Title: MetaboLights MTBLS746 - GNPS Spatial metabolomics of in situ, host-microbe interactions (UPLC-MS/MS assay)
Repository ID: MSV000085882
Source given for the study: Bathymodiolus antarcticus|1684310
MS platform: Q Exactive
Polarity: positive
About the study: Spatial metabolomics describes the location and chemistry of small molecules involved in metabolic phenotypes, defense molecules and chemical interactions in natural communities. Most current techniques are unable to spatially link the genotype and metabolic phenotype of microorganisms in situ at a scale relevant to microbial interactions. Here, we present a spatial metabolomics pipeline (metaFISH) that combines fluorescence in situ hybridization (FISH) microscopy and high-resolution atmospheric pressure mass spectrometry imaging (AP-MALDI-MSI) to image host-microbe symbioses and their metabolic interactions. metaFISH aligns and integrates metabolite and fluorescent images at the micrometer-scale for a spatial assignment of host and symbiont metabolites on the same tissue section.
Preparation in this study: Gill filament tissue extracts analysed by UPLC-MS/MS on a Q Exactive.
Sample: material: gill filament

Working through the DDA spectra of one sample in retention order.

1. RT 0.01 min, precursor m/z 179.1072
mz:59.0500 int:0.929 C3H7O+ (loss of C8H8O); mz:91.0548 int:0.052 C7H7+ (loss of C4H8O2); mz:119.0859 int:0.570 C9H11+ (loss of C2H4O2); mz:121.0651 int:0.342 C8H9O+ (loss of C3H6O); mz:133.0650 int:0.055 C9H9O+ (loss of C2H6O); mz:161.0962 int:1.000 C11H13O+ (loss of H2O); mz:179.1068 int:0.767 C11H15O2+ precursor
What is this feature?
Ion C11H15O2+, likely [M+H]+ of C11H14O2; structure open. Likely class: Organooxygen compounds.
Candidates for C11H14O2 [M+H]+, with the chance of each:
  31% 1-[4-(2-hydroxypropan-2-yl)phenyl]ethanone, CC(=O)c1ccc(C(C)(C)O)cc1
  8% 1-[3-(2-hydroxypropan-2-yl)phenyl]ethanone, CC(=O)c1cccc(C(C)(C)O)c1
  61% none of these

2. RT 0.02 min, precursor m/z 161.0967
mz:91.0548 int:0.018; mz:105.0704 int:0.017; mz:117.0701 int:0.012; mz:119.0859 int:0.047 C9H11+ (loss of C2H2O); mz:133.0650 int:0.512 C9H9O+ (loss of C2H4); mz:133.1015 int:0.021 C10H13+ (loss of CO); mz:143.0856 int:0.014; mz:161.0962 int:1.000 C11H13O+ precursor
Which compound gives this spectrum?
Composition C11H13O+; not identified further.

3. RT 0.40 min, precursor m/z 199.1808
mz:52.0457 int:0.020; mz:57.0708 int:0.034; mz:69.0707 int:0.230 C5H9+ (loss of C6H14N2O); mz:74.0972 int:1.000 C4H12N+ (loss of C7H11NO); mz:81.0707 int:0.024; mz:83.0862 int:0.047 C6H11+ (loss of C5H12N2O); mz:93.0703 int:0.024; mz:100.0763 int:0.389 C5H10NO+ (loss of C6H13N); mz:111.1173 int:0.225 C8H15+ (loss of C3H8N2O); mz:117.1023 int:0.024; mz:156.9982 int:0.023; mz:167.8638 int:0.025; mz:199.1806 int:0.601 C11H23N2O+ precursor
Annotation?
Ion C11H23N2O+, likely [M+H]+ of C11H22N2O; structure open. Likely class: Organic carbonic acids and derivatives.
Candidates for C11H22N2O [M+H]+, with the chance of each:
  17% 3-cyclohexyl-1,1-diethylurea, CCN(CC)C(=O)NC1CCCCC1
  83% none of these

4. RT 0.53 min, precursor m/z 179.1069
mz:59.0500 int:0.911 C3H7O+ (loss of C8H8O); mz:91.0548 int:0.043 C7H7+ (loss of C4H8O2); mz:119.0859 int:0.564 C9H11+ (loss of C2H4O2); mz:121.0651 int:0.314 C8H9O+ (loss of C3H6O); mz:133.0649 int:0.050 C9H9O+ (loss of C2H6O); mz:161.0963 int:1.000 C11H13O+ (loss of H2O); mz:179.1068 int:0.750 C11H15O2+ precursor
Annotation?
Ion C11H15O2+, likely [M+H]+ of C11H14O2; structure open. Likely class: Organooxygen compounds.
Candidates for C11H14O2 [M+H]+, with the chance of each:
  31% 1-[4-(2-hydroxypropan-2-yl)phenyl]ethanone, CC(=O)c1ccc(C(C)(C)O)cc1
  8% 1-[3-(2-hydroxypropan-2-yl)phenyl]ethanone, CC(=O)c1cccc(C(C)(C)O)c1
  61% none of these

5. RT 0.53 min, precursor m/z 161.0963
mz:91.0549 int:0.021; mz:105.0703 int:0.018; mz:119.0860 int:0.052 C9H11+ (loss of C2H2O); mz:133.0650 int:0.555 C9H9O+ (loss of C2H4); mz:133.1013 int:0.020; mz:143.0858 int:0.016; mz:161.0962 int:1.000 C11H13O+ precursor
Best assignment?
Composition C11H13O+; not identified further.

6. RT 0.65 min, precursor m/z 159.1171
mz:88.9692 int:0.012; mz:91.0548 int:0.047 C7H7+ (loss of C5H8); mz:96.0530 int:0.012; mz:105.0703 int:0.038 C8H9+ (loss of C4H6); mz:113.9642 int:0.038; mz:114.0667 int:0.035; mz:116.9668 int:0.011; mz:117.0703 int:0.277 C9H9+ (loss of C3H6); mz:119.0860 int:0.072 C9H11+ (loss of C3H4); mz:128.9511 int:0.056; mz:131.0858 int:0.490 C10H11+ (loss of C2H4); mz:131.9747 int:0.010; mz:135.9455 int:0.037; mz:146.9611 int:0.014; mz:159.1171 int:1.000 C12H15+ precursor
What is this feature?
Composition C12H15+; not identified further.

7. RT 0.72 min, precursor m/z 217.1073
mz:55.0551 int:0.036; mz:57.0708 int:0.697 C4H9+ (loss of C6H8O5); mz:67.9090 int:0.068; mz:67.9107 int:0.031; mz:69.0706 int:0.033; mz:71.0863 int:0.827 C5H11+ (loss of C5H6O5); mz:83.0499 int:0.037; mz:83.0861 int:0.030; mz:87.0268 int:0.025; mz:89.0426 int:0.120; mz:89.0604 int:0.115 C4H9O2+ (loss of C6H8O3); mz:101.0602 int:0.087 C5H9O2+ (loss of C5H8O3); mz:105.0373 int:0.235; mz:111.0445 int:0.489 C6H7O2+ (loss of C4H10O3); mz:129.0549 int:0.115 C6H9O3+ (loss of C4H8O2); mz:155.0705 int:0.807 C8H11O3+ (loss of C2H6O2); mz:173.0811 int:1.000 C8H13O4+ (loss of C2H4O); mz:199.0968 int:0.110 C10H15O4+ (loss of H2O); mz:217.1073 int:0.698 C10H17O5+ precursor
Identity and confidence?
Best ion formula, uncertain: C10H17O5+.
Candidates, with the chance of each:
  8% Lactone G (AA-DEG), O=C1CCCCC(=O)OCCOCCO1 as [M+H]+
  3% 6-[2-(2-hydroxyethoxy)ethoxy]-6-oxohexanoic acid, O=C(O)CCCCC(=O)OCCOCCO as [M+H-H2O]+
  89% none of these

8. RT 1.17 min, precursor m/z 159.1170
mz:55.9353 int:0.054; mz:72.0451 int:0.015; mz:81.0706 int:0.012; mz:85.0290 int:0.016; mz:91.0548 int:0.050 C7H7+ (loss of C5H8); mz:105.0704 int:0.040 C8H9+ (loss of C4H6); mz:113.9643 int:0.035; mz:117.0703 int:0.306 C9H9+ (loss of C3H6); mz:119.0860 int:0.075 C9H11+ (loss of C3H4); mz:128.9511 int:0.101; mz:131.0858 int:0.527 C10H11+ (loss of C2H4); mz:135.9456 int:0.038; mz:146.9612 int:0.016; mz:159.1171 int:1.000 C12H15+ precursor
Identity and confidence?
Composition C12H15+; not identified further.

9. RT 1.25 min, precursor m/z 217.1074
mz:57.0708 int:0.685 C4H9+ (loss of C6H8O5); mz:62.9668 int:0.021; mz:67.9065 int:0.113; mz:67.9083 int:0.037; mz:71.0863 int:0.927 C5H11+ (loss of C5H6O5); mz:83.0498 int:0.026; mz:85.0656 int:0.025; mz:87.0268 int:0.038; mz:89.0425 int:0.177; mz:89.0603 int:0.145 C4H9O2+ (loss of C6H8O3); mz:101.0602 int:0.083 C5H9O2+ (loss of C5H8O3); mz:105.0373 int:0.242; mz:111.0445 int:0.544 C6H7O2+ (loss of C4H10O3); mz:129.0549 int:0.125 C6H9O3+ (loss of C4H8O2); mz:149.1342 int:0.022; mz:150.9094 int:0.023; mz:155.0704 int:1.000 C8H11O3+ (loss of C2H6O2); mz:173.0811 int:0.897 C8H13O4+ (loss of C2H4O); mz:199.0971 int:0.081 C10H15O4+ (loss of H2O); mz:217.1075 int:0.708 C10H17O5+ precursor
What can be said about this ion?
Best ion formula, uncertain: C10H17O5+.

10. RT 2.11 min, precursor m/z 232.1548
mz:60.0816 int:0.138 C3H10N+ (loss of C8H12O4); mz:71.0499 int:0.021 C4H7O+ (loss of C7H15NO3); mz:85.0291 int:1.000 C4H5O2+ (loss of C7H17NO2); mz:144.1020 int:0.027 C7H14NO2+ (loss of C4H8O2); mz:173.0811 int:0.263 C8H13O4+ (loss of C3H9N); mz:232.1545 int:0.473 C11H22NO4+ precursor
What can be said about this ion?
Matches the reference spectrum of CAR 4:0: C11H22NO4, ion [M]+. The spectrum gives chain length, not branching or attachment site.

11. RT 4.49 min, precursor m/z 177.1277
mz:59.0501 int:0.175 C3H7O+ (loss of C9H10); mz:91.0551 int:0.010 C7H7+ (loss of C5H10O); mz:98.9849 int:0.070; mz:107.0861 int:0.006; mz:117.0705 int:0.011 C9H9+ (loss of C3H8O); mz:119.0861 int:0.025 C9H11+ (loss of C3H6O); mz:131.0859 int:0.028 C10H11+ (loss of C2H6O); mz:149.0238 int:0.028; mz:149.0965 int:0.033 C10H13O+ (loss of C2H4); mz:159.0808 int:0.009; mz:159.1173 int:0.102 C12H15+ (loss of H2O); mz:162.1045 int:0.007; mz:177.1279 int:1.000 C12H17O+ precursor
Best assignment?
Composition C12H17O+; not identified further.

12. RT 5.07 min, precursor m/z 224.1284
mz:58.0659 int:0.114 C3H8N+ (loss of C9H10O3); mz:60.0816 int:0.071 C3H10N+ (loss of C9H8O3); mz:66.9218 int:0.100; mz:79.0550 int:0.010; mz:93.0706 int:0.077 C7H9+ (loss of C5H9NO3); mz:116.9663 int:0.010; mz:119.0496 int:0.012; mz:121.0651 int:0.128 C8H9O+ (loss of C4H9NO2); mz:152.9687 int:0.008; mz:155.9751 int:0.013; mz:156.9830 int:0.016; mz:156.9976 int:0.033; mz:165.0548 int:0.422 C9H9O3+ (loss of C3H9N); mz:167.9940 int:0.010; mz:172.9678 int:0.012; mz:177.9564 int:0.017; mz:189.9126 int:0.010; mz:194.9081 int:0.009; mz:197.0293 int:0.013; mz:199.0448 int:0.062; mz:200.9727 int:0.020; mz:215.2259 int:0.009; mz:224.1283 int:1.000 C12H18NO3+ precursor
Annotation?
Composition C12H18NO3+; not identified further.

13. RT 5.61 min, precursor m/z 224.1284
mz:58.0660 int:0.078 C3H8N+ (loss of C9H10O3); mz:60.0817 int:0.050 C3H10N+ (loss of C9H8O3); mz:79.0549 int:0.037 C6H7+ (loss of C6H11NO3); mz:93.0705 int:0.120 C7H9+ (loss of C5H9NO3); mz:121.0652 int:0.131 C8H9O+ (loss of C4H9NO2); mz:156.9975 int:0.029; mz:165.0549 int:0.423 C9H9O3+ (loss of C3H9N); mz:167.9935 int:0.014; mz:199.0448 int:0.016; mz:200.9726 int:0.009; mz:224.1284 int:1.000 C12H18NO3+ precursor
What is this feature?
Composition C12H18NO3+; not identified further.

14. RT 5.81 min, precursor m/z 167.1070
mz:57.0343 int:0.051 C3H5O+ (loss of C7H10O); mz:69.0707 int:0.028; mz:79.0548 int:0.029; mz:81.0705 int:0.052 C6H9+ (loss of C4H6O2); mz:83.0499 int:0.020; mz:93.0704 int:0.159 C7H9+ (loss of C3H6O2); mz:95.0496 int:0.050 C6H7O+ (loss of C4H8O); mz:95.0860 int:0.022; mz:107.0859 int:1.000 C8H11+ (loss of C2H4O2); mz:109.0652 int:0.186 C7H9O+ (loss of C3H6O); mz:111.0809 int:0.032; mz:121.1015 int:0.442 C9H13+ (loss of CH2O2); mz:123.0807 int:0.025; mz:123.1172 int:0.021; mz:125.0963 int:0.110 C8H13O+ (loss of C2H2O); mz:131.0856 int:0.101 C10H11+ (loss of 2 H2O); mz:139.1119 int:0.082 C9H15O+ (loss of CO); mz:149.0234 int:0.159; mz:149.0451 int:0.103; mz:149.0962 int:0.359 C10H13O+ (loss of H2O); mz:167.1068 int:0.607 C10H15O2+ precursor
Which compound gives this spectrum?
Composition C10H15O2+; not identified further.

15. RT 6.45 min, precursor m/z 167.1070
mz:57.0343 int:0.276 C3H5O+ (loss of C7H10O); mz:59.0499 int:0.025; mz:60.9076 int:0.025; mz:79.0549 int:0.060 C6H7+ (loss of C4H8O2); mz:81.0706 int:0.060 C6H9+ (loss of C4H6O2); mz:83.0499 int:0.035; mz:89.9997 int:0.024; mz:93.0705 int:0.237 C7H9+ (loss of C3H6O2); mz:95.0860 int:0.058 C7H11+ (loss of C3H4O2); mz:97.0654 int:0.048 C6H9O+ (loss of C4H6O); mz:105.0704 int:0.028; mz:107.0860 int:1.000 C8H11+ (loss of C2H4O2); mz:109.0651 int:0.197 C7H9O+ (loss of C3H6O); mz:109.1019 int:0.033; mz:111.0808 int:0.405 C7H11O+ (loss of C3H4O); mz:115.9284 int:0.026; mz:121.1016 int:0.557 C9H13+ (loss of CH2O2); mz:123.0808 int:0.045 C8H11O+ (loss of C2H4O); mz:125.0600 int:0.059 C7H9O2+ (loss of C3H6); mz:125.0964 int:0.438 C8H13O+ (loss of C2H2O); mz:131.0858 int:0.051 C10H11+ (loss of 2 H2O); mz:139.0756 int:0.032; mz:139.1121 int:0.118 C9H15O+ (loss of CO); mz:143.0327 int:0.025; mz:149.0234 int:0.312; mz:149.0450 int:0.205; mz:149.0962 int:0.402 C10H13O+ (loss of H2O); mz:167.1068 int:0.897 C10H15O2+ precursor
Which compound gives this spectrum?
Composition C10H15O2+; not identified further.

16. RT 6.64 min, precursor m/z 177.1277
mz:57.0707 int:0.006; mz:59.0500 int:0.163 C3H7O+ (loss of C9H10); mz:91.0548 int:0.011 C7H7+ (loss of C5H10O); mz:98.9846 int:0.068; mz:117.0702 int:0.014 C9H9+ (loss of C3H8O); mz:119.0858 int:0.027 C9H11+ (loss of C3H6O); mz:131.0858 int:0.032 C10H11+ (loss of C2H6O); mz:135.0806 int:0.005; mz:149.0235 int:0.026; mz:149.0962 int:0.035 C10H13O+ (loss of C2H4); mz:159.0805 int:0.007; mz:159.1170 int:0.105 C12H15+ (loss of H2O); mz:162.1043 int:0.007; mz:177.1275 int:1.000 C12H17O+ precursor
Which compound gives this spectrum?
Composition C12H17O+; not identified further.

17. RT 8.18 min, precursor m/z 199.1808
mz:55.0551 int:0.023; mz:57.0344 int:0.022; mz:57.0708 int:0.056 C4H9+ (loss of C7H14N2O); mz:69.0707 int:0.270 C5H9+ (loss of C6H14N2O); mz:71.0499 int:0.048 C4H7O+ (loss of C7H16N2); mz:72.0451 int:0.021; mz:74.0972 int:1.000 C4H12N+ (loss of C7H11NO); mz:79.0549 int:0.023; mz:81.0705 int:0.041 C6H9+ (loss of C5H14N2O); mz:83.0862 int:0.098 C6H11+ (loss of C5H12N2O); mz:85.0654 int:0.025; mz:97.0652 int:0.042 C6H9O+ (loss of C5H14N2); mz:100.0762 int:0.313 C5H10NO+ (loss of C6H13N); mz:107.0860 int:0.046 C8H11+ (loss of C3H12N2O); mz:111.0808 int:0.022; mz:111.1173 int:0.212 C8H15+ (loss of C3H8N2O); mz:121.1014 int:0.052 C9H13+ (loss of C2H10N2O); mz:135.1170 int:0.051 C10H15+ (loss of CH8N2O); mz:153.1275 int:0.044 C10H17O+ (loss of CH6N2); mz:163.1118 int:0.021; mz:181.1225 int:0.109; mz:199.1807 int:0.549 C11H23N2O+ precursor
Annotation?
Ion C11H23N2O+, likely [M+H]+ of C11H22N2O; structure open. Likely class: Organic carbonic acids and derivatives.
Candidates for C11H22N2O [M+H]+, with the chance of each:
  17% 3-cyclohexyl-1,1-diethylurea, CCN(CC)C(=O)NC1CCCCC1
  83% none of these

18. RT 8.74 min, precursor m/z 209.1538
mz:67.0551 int:0.080 C5H7+ (loss of C8H14O2); mz:71.0499 int:0.181 C4H7O+ (loss of C9H14O); mz:79.0548 int:0.088 C6H7+ (loss of C7H14O2); mz:81.0705 int:0.238 C6H9+ (loss of C7H12O2); mz:93.0705 int:0.199 C7H9+ (loss of C6H12O2); mz:95.0861 int:0.184 C7H11+ (loss of C6H10O2); mz:97.0653 int:0.106 C6H9O+ (loss of C7H12O); mz:107.0860 int:0.263 C8H11+ (loss of C5H10O2); mz:109.0652 int:0.092 C7H9O+ (loss of C6H12O); mz:109.1015 int:0.171 C8H13+ (loss of C5H8O2); mz:111.0807 int:0.105 C7H11O+ (loss of C6H10O); mz:119.0859 int:0.249 C9H11+ (loss of C4H10O2); mz:121.0653 int:0.083 C8H9O+ (loss of C5H12O); mz:121.1015 int:0.315 C9H13+ (loss of C4H8O2); mz:125.0965 int:0.247 C8H13O+ (loss of C5H8O); mz:133.1013 int:0.249 C10H13+ (loss of C3H8O2); mz:135.0805 int:0.093 C9H11O+ (loss of C4H10O); mz:135.1169 int:0.336 C10H15+ (loss of C3H6O2); mz:145.1012 int:0.087 C11H13+ (loss of C2H8O2); mz:149.0963 int:0.296 C10H13O+ (loss of C3H8O); mz:149.1325 int:0.414 C11H17+ (loss of C2H4O2); mz:151.1119 int:0.400 C10H15O+ (loss of C3H6O); mz:163.1120 int:0.081 C11H15O+ (loss of C2H6O); mz:163.1483 int:0.174 C12H19+ (loss of CH2O2); mz:173.1326 int:0.267 C13H17+ (loss of 2 H2O); mz:191.1178 int:0.172; mz:191.1432 int:0.441 C13H19O+ (loss of H2O); mz:209.1536 int:1.000 C13H21O2+ precursor
What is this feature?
Composition C13H21O2+; not identified further.

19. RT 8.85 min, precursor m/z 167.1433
mz:55.0551 int:0.044 C4H7+ (loss of C7H12O); mz:57.0344 int:0.152 C3H5O+ (loss of C8H14); mz:67.0550 int:0.094 C5H7+ (loss of C6H12O); mz:69.0343 int:0.185 C4H5O+ (loss of C7H14); mz:69.0707 int:0.136 C5H9+ (loss of C6H10O); mz:71.0499 int:0.087 C4H7O+ (loss of C7H12); mz:79.0549 int:0.119 C6H7+ (loss of C5H12O); mz:81.0706 int:0.192 C6H9+ (loss of C5H10O); mz:83.0862 int:0.141 C6H11+ (loss of C5H8O); mz:85.0655 int:0.125 C5H9O+ (loss of C6H10); mz:93.0704 int:0.163 C7H9+ (loss of C4H10O); mz:95.0861 int:0.167 C7H11+ (loss of C4H8O); mz:97.0652 int:0.095 C6H9O+ (loss of C5H10); mz:107.0860 int:0.816 C8H11+ (loss of C3H8O); mz:109.0652 int:0.137 C7H9O+ (loss of C4H10); mz:109.1016 int:0.143 C8H13+ (loss of C3H6O); mz:111.0446 int:0.068; mz:111.0808 int:0.113 C7H11O+ (loss of C4H8); mz:121.1015 int:0.560 C9H13+ (loss of C2H6O); mz:123.1171 int:0.314 C9H15+ (loss of C2H4O); mz:125.0599 int:0.048; mz:125.0963 int:0.164 C8H13O+ (loss of C3H6); mz:131.0857 int:0.097; mz:139.1117 int:0.115 C9H15O+ (loss of C2H4); mz:149.0235 int:0.304; mz:149.0963 int:0.325; mz:149.1327 int:0.291 C11H17+ (loss of H2O); mz:167.1433 int:1.000 C11H19O+ precursor
Annotation?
Composition C11H19O+; not identified further. Possibly formed in the source.

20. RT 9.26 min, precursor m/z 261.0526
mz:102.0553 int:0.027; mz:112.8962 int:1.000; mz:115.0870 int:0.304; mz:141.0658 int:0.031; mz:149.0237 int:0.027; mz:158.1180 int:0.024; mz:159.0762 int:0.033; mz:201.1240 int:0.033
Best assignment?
Unknown.

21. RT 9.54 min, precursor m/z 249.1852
mz:57.0344 int:0.035; mz:57.0708 int:0.126 C4H9+ (loss of C12H16O2); mz:59.0500 int:1.000 C3H7O+ (loss of C13H18O); mz:81.0705 int:0.033; mz:95.0861 int:0.039; mz:114.8935 int:0.039; mz:133.1013 int:0.072 C10H13+ (loss of C6H12O2); mz:147.1169 int:0.055 C11H15+ (loss of C5H10O2); mz:150.0677 int:0.040; mz:161.0963 int:0.323 C11H13O+ (loss of C5H12O); mz:163.1482 int:0.042 C12H19+ (loss of C4H6O2); mz:173.1329 int:0.026; mz:175.1122 int:0.031; mz:189.1276 int:0.041 C13H17O+ (loss of C3H8O); mz:189.1639 int:0.110 C14H21+ (loss of C2H4O2); mz:191.1432 int:0.050 C13H19O+ (loss of C3H6O); mz:203.1794 int:0.052 C15H23+ (loss of CH2O2); mz:213.1643 int:0.058 C16H21+ (loss of 2 H2O); mz:221.1902 int:0.034; mz:225.0431 int:0.115; mz:231.1746 int:0.623 C16H23O+ (loss of H2O); mz:249.1851 int:0.347 C16H25O2+ precursor
Identity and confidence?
Composition C16H25O2+; not identified further.

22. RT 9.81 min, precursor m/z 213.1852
mz:55.0551 int:0.083 C4H7+ (loss of C9H18O2); mz:57.0344 int:0.069 C3H5O+ (loss of C10H20O); mz:57.0707 int:0.079 C4H9+ (loss of C9H16O2); mz:67.0550 int:0.117 C5H7+ (loss of C8H18O2); mz:69.0706 int:0.192 C5H9+ (loss of C8H16O2); mz:71.0499 int:0.132 C4H7O+ (loss of C9H18O); mz:79.0548 int:0.054 C6H7+ (loss of C7H18O2); mz:81.0705 int:0.536 C6H9+ (loss of C7H16O2); mz:83.0861 int:0.289 C6H11+ (loss of C7H14O2); mz:85.0654 int:0.091 C5H9O+ (loss of C8H16O); mz:88.0762 int:0.188; mz:93.0704 int:0.161 C7H9+ (loss of C6H16O2); mz:95.0860 int:0.736 C7H11+ (loss of C6H14O2); mz:97.0652 int:0.065 C6H9O+ (loss of C7H16O); mz:97.1017 int:0.145 C7H13+ (loss of C6H12O2); mz:99.0810 int:0.078 C6H11O+ (loss of C7H14O); mz:107.0859 int:0.219 C8H11+ (loss of C5H14O2); mz:109.1016 int:0.188 C8H13+ (loss of C5H12O2); mz:111.0808 int:0.048 C7H11O+ (loss of C6H14O); mz:113.0964 int:0.070 C7H13O+ (loss of C6H12O); mz:121.1015 int:0.315; mz:123.1172 int:0.087 C9H15+ (loss of C4H10O2); mz:135.1169 int:0.277 C10H15+ (loss of C3H10O2); mz:137.1326 int:0.140 C10H17+ (loss of C3H8O2); mz:149.1326 int:0.134 C11H17+ (loss of C2H8O2); mz:167.1432 int:0.041 C11H19O+ (loss of C2H6O); mz:177.1639 int:0.246 C13H21+ (loss of 2 H2O); mz:213.1850 int:1.000 C13H25O2+ precursor
Best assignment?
Composition C13H25O2+; not identified further.
